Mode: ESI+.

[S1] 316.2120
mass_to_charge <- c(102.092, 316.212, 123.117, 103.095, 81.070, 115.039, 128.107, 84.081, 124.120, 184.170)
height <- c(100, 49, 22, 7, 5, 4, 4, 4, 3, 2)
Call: Ion C16H30NO5+, likely [M+H]+ of C16H29NO5; structure open. Likely class: Fatty Acyls. Estimated probability 0.92. Elutes at 1.7 min.
Assigned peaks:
316.212 = C16H30NO5+ (precursor)
123.117 = C9H15+
115.039 = C5H7O3+
102.092 = C5H12NO+
81.070 = C6H9+
Possible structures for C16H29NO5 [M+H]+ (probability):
COC(=O)CCC(=O)OCCN1C(C)(C)CC(O)CC1(C)C: 11%
CC1(C)CC(OC(=O)CCCC(=O)O)CC(C)(C)N1CCO (in silico): 3%
COC(=O)CCC(=O)OC1CC(C)(C)N(CCO)C(C)(C)C1 (in silico): 3%
not listed: 83%

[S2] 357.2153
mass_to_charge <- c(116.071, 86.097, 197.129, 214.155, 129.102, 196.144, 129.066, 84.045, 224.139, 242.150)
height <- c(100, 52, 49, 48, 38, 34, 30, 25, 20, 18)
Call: Ion C16H29N4O5+, likely [M+H]+ of C16H28N4O5; structure open. Likely class: Carboxylic acids and derivatives. Estimated probability 0.95. Elutes at 1.4 min.
Assigned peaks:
242.150 = C11H20N3O3+
224.139 = C11H18N3O2+
214.155 = C10H20N3O2+
197.129 = C10H17N2O2+
196.144 = C10H18N3O+
129.102 = C6H13N2O+
129.066 = C5H9N2O2+
116.071 = C5H10NO2+
86.097 = C5H12N+
84.045 = C4H6NO+
Possible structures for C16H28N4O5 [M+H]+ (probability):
Gln-Leu-Pro, CC(C)CC(NC(=O)C(N)CCC(N)=O)C(=O)N1CCCC1C(=O)O: 46%
Gln-Ile-Pro, CCC(C)C(NC(=O)C(N)CCC(N)=O)C(=O)N1CCCC1C(=O)O: 12%
not listed: 42%

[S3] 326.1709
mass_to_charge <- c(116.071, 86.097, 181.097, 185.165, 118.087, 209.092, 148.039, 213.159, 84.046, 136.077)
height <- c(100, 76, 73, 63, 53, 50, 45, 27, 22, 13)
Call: Ion C15H24N3O5+, likely [M+H]+ of C15H23N3O5; structure open. Estimated probability 0.94. Elutes at 1.7 min.
Assigned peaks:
213.159 = C11H21N2O2+
209.092 = C10H13N2O3+
185.165 = C10H21N2O+
181.097 = C9H13N2O2+
148.039 = C8H6NO2+
118.087 = C5H12NO2+
116.071 = C5H10NO2+
86.097 = C5H12N+

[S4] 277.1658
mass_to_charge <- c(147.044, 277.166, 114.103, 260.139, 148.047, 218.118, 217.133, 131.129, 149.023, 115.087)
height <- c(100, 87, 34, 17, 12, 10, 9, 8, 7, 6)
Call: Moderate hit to Coumaroyl agmatine, C(CCCN=C(N)N)NC(=O)C=Cc1ccc(O)cc1; C14H20N4O2 as [M+H]+. The formula is firmer than the structure. (Phenylpropanoids and polyketides > Cinnamic acids and derivatives). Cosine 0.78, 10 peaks. Elutes at 1.5 min.
Assigned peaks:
277.166 = C14H21N4O2+ (precursor)
260.139 = C14H18N3O2+ (loss of NH3)
218.118 = C13H16NO2+ (loss of CH5N3)
217.133 = C13H17N2O+ (loss of CH4N2O)
147.044 = C9H7O2+
131.129 = C5H15N4+
115.087 = C5H11N2O+
114.103 = C5H12N3+

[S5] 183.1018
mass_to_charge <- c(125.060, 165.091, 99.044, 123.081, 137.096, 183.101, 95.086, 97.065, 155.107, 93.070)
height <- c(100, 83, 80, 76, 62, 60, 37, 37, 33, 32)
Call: Composition C10H15O3+; not identified further. Estimated probability 1.00. Elutes at 1.4 min.
Assigned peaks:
183.101 = C10H15O3+ (precursor)
165.091 = C10H13O2+ (loss of H2O)
155.107 = C9H15O2+ (loss of CO)
137.096 = C9H13O+ (loss of CH2O2)
125.060 = C7H9O2+ (loss of C3H6O)
99.044 = C5H7O2+ (loss of C5H8O)
97.065 = C6H9O+ (loss of C4H6O2)
95.086 = C7H11+ (loss of C3H4O3)
93.070 = C7H9+ (loss of C3H6O3)

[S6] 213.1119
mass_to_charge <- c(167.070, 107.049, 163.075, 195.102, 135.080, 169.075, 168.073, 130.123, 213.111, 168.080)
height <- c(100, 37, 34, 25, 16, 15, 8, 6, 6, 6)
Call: Composition C11H17O4+; not identified further. Likely class: Phenols. Estimated probability 1.00. Elutes at 1.8 min.
Assigned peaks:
213.111 = C11H17O4+ (precursor)
195.102 = C11H15O3+ (loss of H2O)
167.070 = C9H11O3+ (loss of C2H6O)
163.075 = C10H11O2+ (loss of CH6O2)
107.049 = C7H7O+

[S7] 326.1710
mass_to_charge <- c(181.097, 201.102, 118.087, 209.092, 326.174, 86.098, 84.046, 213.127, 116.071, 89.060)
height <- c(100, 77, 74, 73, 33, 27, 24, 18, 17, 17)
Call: Ion C15H24N3O5+, likely [M+H]+ of C15H23N3O5; structure open. Estimated probability 0.94. Elutes at 1.5 min.
Assigned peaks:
326.174 = C15H24N3O5+ (precursor)
213.127 = C13H15N3+•
209.092 = C10H13N2O3+
201.102 = C12H13N2O+
181.097 = C9H13N2O2+
118.087 = C5H12NO2+
116.071 = C5H10NO2+
89.060 = C4H9O2+

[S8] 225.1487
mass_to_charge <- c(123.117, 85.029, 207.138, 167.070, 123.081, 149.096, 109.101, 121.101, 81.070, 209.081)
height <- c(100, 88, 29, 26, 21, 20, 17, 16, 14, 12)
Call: Composition C13H21O3+; not identified further. Estimated probability 1.00. Elutes at 1.9 min.
Assigned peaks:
207.138 = C13H19O2+ (loss of H2O)
167.070 = C9H11O3+ (loss of C4H10)
149.096 = C10H13O+ (loss of C3H8O2)
123.117 = C9H15+
109.101 = C8H13+
85.029 = C4H5O2+
81.070 = C6H9+

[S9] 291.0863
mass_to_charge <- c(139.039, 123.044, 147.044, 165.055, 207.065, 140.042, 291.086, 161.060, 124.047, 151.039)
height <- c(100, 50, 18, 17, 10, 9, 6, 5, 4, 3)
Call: Level 2: epicatechin | C15H14O6 | [M+H]+ | Oc1cc(O)c2c(c1)OC(c1ccc(O)c(O)c1)C(O)C2 The isomer 3`,4,4`,5,7-Pentahydroxyflavan (Oc1cc(O)c2c(c1)OC(c1ccc(O)c(O)c1)CC2O) fits about as well. Compound class: Flavonoids. Elutes at 1.7 min.
Assigned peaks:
291.086 = C15H15O6+ (precursor)
207.065 = C11H11O4+ (loss of C4H4O2)
165.055 = C9H9O3+
161.060 = C10H9O2+
151.039 = C8H7O3+
147.044 = C9H7O2+
139.039 = C7H7O3+
123.044 = C7H7O2+

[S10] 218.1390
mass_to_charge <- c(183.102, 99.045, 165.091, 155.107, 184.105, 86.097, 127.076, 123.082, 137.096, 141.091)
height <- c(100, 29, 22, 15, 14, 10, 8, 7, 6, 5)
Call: Composition C10H20NO4+; not identified further. Estimated probability 1.00. Elutes at 1.4 min.
Assigned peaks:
183.102 = C10H15O3+ (loss of H2O + NH3)
165.091 = C10H13O2+ (loss of 2 H2O + NH3)
155.107 = C9H15O2+ (loss of CH5NO2)
141.091 = C8H13O2+ (loss of C2H7NO2)
137.096 = C9H13O+ (loss of CH7NO3)
127.076 = C7H11O2+ (loss of C3H9NO2)
99.045 = C5H7O2+

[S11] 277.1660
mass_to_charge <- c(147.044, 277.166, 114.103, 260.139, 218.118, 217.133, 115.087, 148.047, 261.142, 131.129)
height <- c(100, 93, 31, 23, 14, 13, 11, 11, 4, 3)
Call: Neutral formula C14H20N4O2 ([M+H]+); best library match Coumaroyl agmatine, SMILES c1(O)ccc(C=CC(=O)NCCCCN=C(N)N)cc1. Regioisomers cannot be ruled out by MS2. Class: Phenylpropanoids and polyketides > Cinnamic acids and derivatives. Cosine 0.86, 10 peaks. Elutes at 1.9 min.
Assigned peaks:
277.166 = C14H21N4O2+ (precursor)
260.139 = C14H18N3O2+ (loss of NH3)
218.118 = C13H16NO2+ (loss of CH5N3)
217.133 = C13H17N2O+ (loss of CH4N2O)
147.044 = C9H7O2+ coumaroyl acylium
131.129 = C5H15N4+
115.087 = C5H11N2O+
114.103 = C5H12N3+

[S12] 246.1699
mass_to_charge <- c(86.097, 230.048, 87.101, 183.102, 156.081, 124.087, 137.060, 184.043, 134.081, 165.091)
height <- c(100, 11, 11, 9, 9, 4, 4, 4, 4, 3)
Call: Composition C12H24NO4+; not identified further. Likely class: Carboxylic acids and derivatives. Estimated probability 1.00. Elutes at 1.6 min.
Assigned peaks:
183.102 = C10H15O3+ (loss of C2H9NO)
86.097 = C5H12N+

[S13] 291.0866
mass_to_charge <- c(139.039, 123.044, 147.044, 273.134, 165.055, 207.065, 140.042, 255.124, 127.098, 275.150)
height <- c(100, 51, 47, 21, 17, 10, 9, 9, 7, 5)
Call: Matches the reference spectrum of epicatechin. Formula C15H14O6, ion [M+H]+, structure Oc1cc(O)c2c(c1)OC(c1ccc(O)c(O)c1)C(O)C2. Could also be 3`,4,4`,5,7-Pentahydroxyflavan (Oc1cc(O)c2c(c1)OC(c1ccc(O)c(O)c1)CC2O). Compound class: Phenylpropanoids and polyketides > Flavonoids. Elutes at 1.6 min.
Assigned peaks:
207.065 = C11H11O4+ (loss of C4H4O2)
165.055 = C9H9O3+
147.044 = C9H7O2+
139.039 = C7H7O3+
123.044 = C7H7O2+

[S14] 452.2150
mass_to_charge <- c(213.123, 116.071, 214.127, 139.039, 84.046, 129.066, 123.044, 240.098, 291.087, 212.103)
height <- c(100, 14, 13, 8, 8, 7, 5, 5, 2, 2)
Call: Composition C20H30N5O7+; not identified further. Likely class: Polypeptides. Estimated probability 1.00. Elutes at 1.4 min.
Assigned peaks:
240.098 = C10H14N3O4+
213.123 = C10H17N2O3+
139.039 = C7H7O3+
129.066 = C5H9N2O2+
123.044 = C7H7O2+
116.071 = C5H10NO2+

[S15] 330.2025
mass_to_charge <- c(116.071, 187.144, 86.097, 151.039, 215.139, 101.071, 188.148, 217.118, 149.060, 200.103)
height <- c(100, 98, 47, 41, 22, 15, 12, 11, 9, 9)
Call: Ion C15H28N3O5+, likely [M+H]+ of C15H27N3O5; structure open. Likely class: Carboxylic acids and derivatives. Estimated probability 0.97. Elutes at 1.5 min.
Assigned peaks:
217.118 = C9H17N2O4+
215.139 = C10H19N2O3+
200.103 = C8H14N3O3+
187.144 = C9H19N2O2+
151.039 = C8H7O3+
149.060 = C9H9O2+
116.071 = C5H10NO2+
101.071 = C4H9N2O+
86.097 = C5H12N+

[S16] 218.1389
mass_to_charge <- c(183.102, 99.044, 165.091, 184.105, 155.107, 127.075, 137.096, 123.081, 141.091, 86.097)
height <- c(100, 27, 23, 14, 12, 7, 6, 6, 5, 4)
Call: Ion C10H20NO4+, likely [M+NH4]+ of C10H16O4; structure open. Estimated probability 0.99. Elutes at 1.5 min.
Assigned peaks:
183.102 = C10H15O3+ (loss of H2O + NH3)
165.091 = C10H13O2+ (loss of 2 H2O + NH3)
155.107 = C9H15O2+ (loss of CH5NO2)
141.091 = C8H13O2+ (loss of C2H7NO2)
137.096 = C9H13O+ (loss of CH7NO3)
127.075 = C7H11O2+ (loss of C3H9NO2)
99.044 = C5H7O2+
Possible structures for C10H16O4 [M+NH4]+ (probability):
6,9-dioxo-decanoic acid, CC(=O)CCC(=O)CCCCC(=O)O: 18%
not listed: 82%

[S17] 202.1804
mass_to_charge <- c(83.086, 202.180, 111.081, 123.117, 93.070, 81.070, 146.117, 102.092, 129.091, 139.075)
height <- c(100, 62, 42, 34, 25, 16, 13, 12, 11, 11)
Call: Ion C11H24NO2+, likely [M+NH4]+ of C11H20O2; structure open. Estimated probability 0.92. Elutes at 1.7 min.
Assigned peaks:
202.180 = C11H24NO2+ (precursor)
129.091 = C7H13O2+ (loss of C4H11N)
123.117 = C9H15+ (loss of C2H9NO2)
111.081 = C7H11O+ (loss of C4H13NO)
93.070 = C7H9+
83.086 = C6H11+
81.070 = C6H9+

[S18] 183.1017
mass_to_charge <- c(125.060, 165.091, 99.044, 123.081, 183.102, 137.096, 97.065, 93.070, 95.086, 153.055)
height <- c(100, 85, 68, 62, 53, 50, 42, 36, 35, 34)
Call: Composition C10H15O3+; not identified further. Estimated probability 1.00. Elutes at 1.6 min.
Assigned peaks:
183.102 = C10H15O3+ (precursor)
165.091 = C10H13O2+ (loss of H2O)
153.055 = C8H9O3+ (loss of C2H6)
137.096 = C9H13O+ (loss of CH2O2)
125.060 = C7H9O2+ (loss of C3H6O)
99.044 = C5H7O2+ (loss of C5H8O)
97.065 = C6H9O+ (loss of C4H6O2)
95.086 = C7H11+ (loss of C3H4O3)
93.070 = C7H9+ (loss of C3H6O3)

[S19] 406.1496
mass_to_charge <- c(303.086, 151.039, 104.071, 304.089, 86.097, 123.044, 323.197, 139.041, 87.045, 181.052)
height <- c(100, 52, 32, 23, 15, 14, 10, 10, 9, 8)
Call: Ion C20H24NO8+, likely [M+H]+ of C20H23NO8; structure open. Likely class: Flavonoids. Estimated probability 0.93. Elutes at 1.7 min.
Assigned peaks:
303.086 = C16H15O6+
151.039 = C8H7O3+
123.044 = C7H7O2+
104.071 = C4H10NO2+
86.097 = C5H12N+
Possible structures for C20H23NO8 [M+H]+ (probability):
O=C(O)CCCNCc1c(O)cc(O)c2c1OC(c1ccc(O)c(O)c1)C(O)C2 (in silico): 20%
not listed: 80%

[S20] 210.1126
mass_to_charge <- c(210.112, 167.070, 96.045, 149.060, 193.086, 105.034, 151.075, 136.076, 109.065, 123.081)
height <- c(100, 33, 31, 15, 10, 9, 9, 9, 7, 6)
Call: Ion C11H16NO3+, likely [M+H]+ of C11H15NO3; structure open. Estimated probability 0.84. Elutes at 1.5 min.
Assigned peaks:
210.112 = C11H16NO3+ (precursor)
193.086 = C11H13O3+ (loss of NH3)
167.070 = C9H11O3+ (loss of C2H5N)
151.075 = C9H11O2+ (loss of C2H5NO)
149.060 = C9H9O2+ (loss of C2H7NO)
136.076 = C8H10NO+ (loss of C3H6O2)
109.065 = C7H9O+
105.034 = C7H5O+
96.045 = C5H6NO+

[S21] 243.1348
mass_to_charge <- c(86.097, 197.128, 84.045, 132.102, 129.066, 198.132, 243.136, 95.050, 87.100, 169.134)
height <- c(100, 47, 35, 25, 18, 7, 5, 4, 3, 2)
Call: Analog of Pyroglutamylvaline (CC(C)C(NC(=O)C1CCC(=O)N1)C(=O)O); mass difference +14.0157, +CH2. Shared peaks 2, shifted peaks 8. Likely C11H18N2O4, observed as [M+H]+. Probably one more CH2 (methylated form or homolog); the site is not known. The formula is firmer than the structure. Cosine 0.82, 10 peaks. Elutes at 1.8 min.
Assigned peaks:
243.136 = C11H19N2O4+ (precursor)
197.128 = C10H17N2O2+ (loss of CH2O2)
169.134 = C9H17N2O+ (loss of C2H2O3)
132.102 = C6H14NO2+
129.066 = C5H9N2O2+
86.097 = C5H12N+
84.045 = C4H6NO+

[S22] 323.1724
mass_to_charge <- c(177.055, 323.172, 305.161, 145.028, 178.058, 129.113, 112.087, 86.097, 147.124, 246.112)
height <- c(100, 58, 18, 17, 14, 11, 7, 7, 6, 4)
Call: Ion C15H23N4O4+, likely [M+H]+ of C15H22N4O4; structure open. Likely class: Cinnamic acids and derivatives. Estimated probability 0.93. Elutes at 1.7 min.
Assigned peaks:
323.172 = C15H23N4O4+ (precursor)
305.161 = C15H21N4O3+ (loss of H2O)
177.055 = C10H9O3+
147.124 = C5H15N4O+
145.028 = C9H5O2+
129.113 = C5H13N4+
112.087 = C5H10N3+
86.097 = C5H12N+
Possible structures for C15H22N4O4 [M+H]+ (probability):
COc1cc(C=CC(=O)NCCC(O)CNC(=N)N)ccc1O (in silico): 11%
COc1cc(C=CC(=O)NCC(O)CCNC(=N)N)ccc1O (in silico): 3%
not listed: 86%

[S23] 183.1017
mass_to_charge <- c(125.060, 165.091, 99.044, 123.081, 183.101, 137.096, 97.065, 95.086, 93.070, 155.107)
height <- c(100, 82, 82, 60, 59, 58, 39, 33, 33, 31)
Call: Composition C10H15O3+; not identified further. Estimated probability 1.00. Elutes at 1.5 min.
Assigned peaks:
183.101 = C10H15O3+ (precursor)
165.091 = C10H13O2+ (loss of H2O)
155.107 = C9H15O2+ (loss of CO)
137.096 = C9H13O+ (loss of CH2O2)
125.060 = C7H9O2+ (loss of C3H6O)
99.044 = C5H7O2+ (loss of C5H8O)
97.065 = C6H9O+ (loss of C4H6O2)
95.086 = C7H11+ (loss of C3H4O3)
93.070 = C7H9+ (loss of C3H6O3)

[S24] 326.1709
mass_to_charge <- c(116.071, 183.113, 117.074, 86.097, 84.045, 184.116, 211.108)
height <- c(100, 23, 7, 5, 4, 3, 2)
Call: Ion C15H24N3O5+, likely [M+H]+ of C15H23N3O5; structure open. Likely class: Carboxylic acids and derivatives. Estimated probability 0.90. Elutes at 1.9 min.
Assigned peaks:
183.113 = C9H15N2O2+
116.071 = C5H10NO2+
86.097 = C5H12N+
84.045 = C4H6NO+
Possible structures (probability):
CC(C)C(NC(=O)C1CCC(=O)N1)C(=O)N1CCCC1C(=O)O as [M+H]+ (in silico): 17%
Glu-Val-Pro, CC(C)C(NC(=O)C(N)CCC(=O)O)C(=O)N1CCCC1C(=O)O as [M+H-H2O]+: 8%
not listed: 75%

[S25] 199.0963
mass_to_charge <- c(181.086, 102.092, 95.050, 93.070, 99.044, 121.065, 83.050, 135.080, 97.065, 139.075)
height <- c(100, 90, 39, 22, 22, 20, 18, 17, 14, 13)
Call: Ion C10H15O4+, likely [M+H]+ of C10H14O4; structure open. Estimated probability 0.91. Elutes at 1.3 min.
Assigned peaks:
181.086 = C10H13O3+ (loss of H2O)
139.075 = C8H11O2+ (loss of C2H4O2)
121.065 = C8H9O+ (loss of C2H6O3)
99.044 = C5H7O2+
97.065 = C6H9O+
95.050 = C6H7O+
93.070 = C7H9+
83.050 = C5H7O+

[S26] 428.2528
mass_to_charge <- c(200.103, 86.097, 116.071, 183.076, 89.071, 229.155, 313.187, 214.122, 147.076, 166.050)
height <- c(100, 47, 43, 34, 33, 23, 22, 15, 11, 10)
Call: Ion C19H34N5O6+, likely [M+H]+ of C19H33N5O6; structure open. Estimated probability 0.95. Elutes at 1.8 min.
Assigned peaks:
313.187 = C14H25N4O4+
229.155 = C11H21N2O3+
214.122 = C14H16NO+
200.103 = C8H14N3O3+
183.076 = C8H11N2O3+
166.050 = C8H8NO3+
147.076 = C5H11N2O3+
116.071 = C5H10NO2+
89.071 = C3H9N2O+
86.097 = C5H12N+
Possible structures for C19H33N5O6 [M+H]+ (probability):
CC(C)CC(NC(=O)C(CCC(N)=O)NC(=O)C(C)N)C(=O)N1CCCC1C(=O)O (in silico): 6%
CCC(C)C(NC(=O)C(CCC(N)=O)NC(=O)C(C)N)C(=O)N1CCCC1C(=O)O (in silico): 6%
not listed: 88%

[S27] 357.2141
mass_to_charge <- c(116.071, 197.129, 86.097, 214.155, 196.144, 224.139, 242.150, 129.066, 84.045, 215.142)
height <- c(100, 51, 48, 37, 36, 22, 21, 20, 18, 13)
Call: Ion C16H29N4O5+, likely [M+H]+ of C16H28N4O5; structure open. Likely class: Carboxylic acids and derivatives. Estimated probability 0.97. Elutes at 1.5 min.
Assigned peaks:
242.150 = C11H20N3O3+
224.139 = C11H18N3O2+
215.142 = C13H17N3+•
214.155 = C10H20N3O2+
197.129 = C10H17N2O2+
196.144 = C10H18N3O+
129.066 = C5H9N2O2+
116.071 = C5H10NO2+
86.097 = C5H12N+
84.045 = C4H6NO+
Possible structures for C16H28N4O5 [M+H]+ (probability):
Gln-Leu-Pro, CC(C)CC(NC(=O)C(N)CCC(N)=O)C(=O)N1CCCC1C(=O)O: 46%
Gln-Ile-Pro, CCC(C)C(NC(=O)C(N)CCC(N)=O)C(=O)N1CCCC1C(=O)O: 12%
not listed: 42%

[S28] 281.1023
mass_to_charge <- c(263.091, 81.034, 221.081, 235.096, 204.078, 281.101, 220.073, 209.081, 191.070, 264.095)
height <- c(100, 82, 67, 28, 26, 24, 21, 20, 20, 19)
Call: Composition C14H17O6+; not identified further. Estimated probability 0.99. Elutes at 1.8 min.
Assigned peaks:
281.101 = C14H17O6+ (precursor)
263.091 = C14H15O5+ (loss of H2O)
235.096 = C13H15O4+ (loss of CH2O2)
221.081 = C12H13O4+ (loss of C2H4O2)
220.073 = C12H12O4+•
209.081 = C11H13O4+ (loss of C3H4O2)
204.078 = C12H12O3+•
191.070 = C11H11O3+ (loss of C3H6O3)
81.034 = C5H5O+

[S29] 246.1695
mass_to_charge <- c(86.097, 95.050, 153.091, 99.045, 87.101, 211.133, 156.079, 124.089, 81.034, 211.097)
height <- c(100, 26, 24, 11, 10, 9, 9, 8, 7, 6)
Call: Composition C12H24NO4+; not identified further. Estimated probability 0.98. Elutes at 1.7 min.
Assigned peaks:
211.133 = C12H19O3+ (loss of H2O + NH3)
153.091 = C9H13O2+ (loss of C3H11NO2)
99.045 = C5H7O2+
95.050 = C6H7O+
81.034 = C5H5O+

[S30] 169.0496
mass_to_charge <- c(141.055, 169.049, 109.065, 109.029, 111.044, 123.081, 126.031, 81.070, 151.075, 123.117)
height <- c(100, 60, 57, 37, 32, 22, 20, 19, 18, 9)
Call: Composition C8H9O4+; not identified further. Estimated probability 1.00. Elutes at 1.6 min.
Assigned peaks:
169.049 = C8H9O4+ (precursor)
141.055 = C7H9O3+ (loss of CO)
126.031 = C6H6O3+•
111.044 = C6H7O2+ (loss of C2H2O2)
109.029 = C6H5O2+ (loss of C2H4O2)
81.070 = C6H9+ (loss of C2O4)

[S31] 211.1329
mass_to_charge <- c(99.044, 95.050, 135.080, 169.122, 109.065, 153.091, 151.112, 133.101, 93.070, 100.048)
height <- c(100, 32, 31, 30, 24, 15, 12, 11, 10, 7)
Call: Composition C12H19O3+; not identified further. Estimated probability 1.00. Elutes at 1.9 min.
Assigned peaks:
169.122 = C10H17O2+ (loss of C2H2O)
153.091 = C9H13O2+ (loss of C3H6O)
151.112 = C10H15O+ (loss of C2H4O2)
109.065 = C7H9O+
99.044 = C5H7O2+
95.050 = C6H7O+
93.070 = C7H9+

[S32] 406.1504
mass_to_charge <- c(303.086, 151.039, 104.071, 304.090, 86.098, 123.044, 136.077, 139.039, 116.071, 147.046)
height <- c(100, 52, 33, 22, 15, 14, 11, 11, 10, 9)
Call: Ion C20H24NO8+, likely [M+H]+ of C20H23NO8; structure open. Likely class: Flavonoids. Estimated probability 0.91. Elutes at 1.5 min.
Assigned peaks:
303.086 = C16H15O6+
151.039 = C8H7O3+
139.039 = C7H7O3+
123.044 = C7H7O2+
116.071 = C5H10NO2+
104.071 = C4H10NO2+
Possible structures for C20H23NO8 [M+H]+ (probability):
O=C(O)CCCNCc1c(O)cc(O)c2c1OC(c1ccc(O)c(O)c1)C(O)C2 (in silico): 20%
not listed: 80%

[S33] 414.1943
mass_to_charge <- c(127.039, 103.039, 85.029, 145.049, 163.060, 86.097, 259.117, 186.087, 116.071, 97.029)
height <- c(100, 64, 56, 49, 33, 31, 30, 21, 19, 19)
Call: Composition C16H32NO11+; not identified further. Estimated probability 1.00. Elutes at 1.6 min.
Assigned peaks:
163.060 = C6H11O5+
145.049 = C6H9O4+
127.039 = C6H7O3+
103.039 = C4H7O3+
97.029 = C5H5O2+
85.029 = C4H5O2+

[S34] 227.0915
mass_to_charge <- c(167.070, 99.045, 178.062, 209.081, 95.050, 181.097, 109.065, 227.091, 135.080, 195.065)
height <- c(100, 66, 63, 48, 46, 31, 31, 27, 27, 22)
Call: Composition C11H15O5+; not identified further. Estimated probability 1.00. Elutes at 1.9 min.
Assigned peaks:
227.091 = C11H15O5+ (precursor)
209.081 = C11H13O4+ (loss of H2O)
195.065 = C10H11O4+ (loss of CH4O)
178.062 = C10H10O3+•
167.070 = C9H11O3+ (loss of C2H4O2)
109.065 = C7H9O+
99.045 = C5H7O2+
95.050 = C6H7O+

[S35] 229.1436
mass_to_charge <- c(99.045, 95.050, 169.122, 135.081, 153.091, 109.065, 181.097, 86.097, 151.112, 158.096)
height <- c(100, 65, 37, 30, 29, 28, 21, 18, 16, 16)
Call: Formula only (level 4): C12H20O4, [M+H]+. Elutes at 1.9 min.
Assigned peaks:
169.122 = C10H17O2+ (loss of C2H4O2)
153.091 = C9H13O2+ (loss of C3H8O2)
151.112 = C10H15O+ (loss of C2H6O3)
109.065 = C7H9O+
99.045 = C5H7O2+
95.050 = C6H7O+

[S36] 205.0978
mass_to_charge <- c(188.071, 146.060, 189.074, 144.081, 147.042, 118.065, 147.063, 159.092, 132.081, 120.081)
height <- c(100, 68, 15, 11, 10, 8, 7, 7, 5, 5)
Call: Level 2: Tryptophan | C11H12N2O2 | [M+H]+ | NC(Cc1c[nH]c2ccccc12)C(=O)O Ambiguous: O=C(O)CNCc1c[nH]c2ccccc12 fits too. Class: Organoheterocyclic compounds / Indoles and derivatives. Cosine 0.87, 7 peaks. Elutes at 1.4 min.
Assigned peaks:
188.071 = C11H10NO2+ (loss of NH3)
159.092 = C10H11N2+ (loss of CH2O2)
146.060 = C9H8NO+ (loss of C2H5NO)
144.081 = C10H10N+ (loss of CH3NO2)
132.081 = C9H10N+ (loss of C2H3NO2)
118.065 = C8H8N+ (loss of C3H5NO2)

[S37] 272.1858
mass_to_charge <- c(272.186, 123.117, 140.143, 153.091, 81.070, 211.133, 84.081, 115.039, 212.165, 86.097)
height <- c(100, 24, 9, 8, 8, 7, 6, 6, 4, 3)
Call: Ion C14H26NO4+, likely [M+H]+ of C14H25NO4; structure open. Estimated probability 0.93. Elutes at 1.9 min.
Assigned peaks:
272.186 = C14H26NO4+ (precursor)
212.165 = C12H22NO2+ (loss of C2H4O2)
211.133 = C12H19O3+ (loss of C2H7NO)
153.091 = C9H13O2+
140.143 = C9H18N+
123.117 = C9H15+
115.039 = C5H7O3+
86.097 = C5H12N+
84.081 = C5H10N+
81.070 = C6H9+
Possible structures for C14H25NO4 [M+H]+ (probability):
CC1(C)CC(OC(=O)CCCC(=O)O)CC(C)(C)N1: 39%
COC(=O)CCC(=O)OC1CC(C)(C)NC(C)(C)C1: 24%
CC(CC(=O)OC1CC(C)(C)NC(C)(C)C1)C(=O)O: 5%
not listed: 32%

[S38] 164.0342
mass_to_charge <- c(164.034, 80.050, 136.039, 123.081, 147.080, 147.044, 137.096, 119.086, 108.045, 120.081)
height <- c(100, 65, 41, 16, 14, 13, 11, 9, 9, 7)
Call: Composition C8H6NO3+; not identified further. Estimated probability 0.98. Elutes at 1.7 min.
Assigned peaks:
164.034 = C8H6NO3+ (precursor)
136.039 = C7H6NO2+ (loss of CO)
108.045 = C6H6NO+ (loss of C2O2)
80.050 = C5H6N+ (loss of C3O3)

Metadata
Listed for the study as a whole: Homo sapiens, environmental samples
Mass spectrometer: Orbitrap (Q-Exactive)
Study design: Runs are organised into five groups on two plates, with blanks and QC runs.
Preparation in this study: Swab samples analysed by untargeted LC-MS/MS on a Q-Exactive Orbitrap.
Material: swab
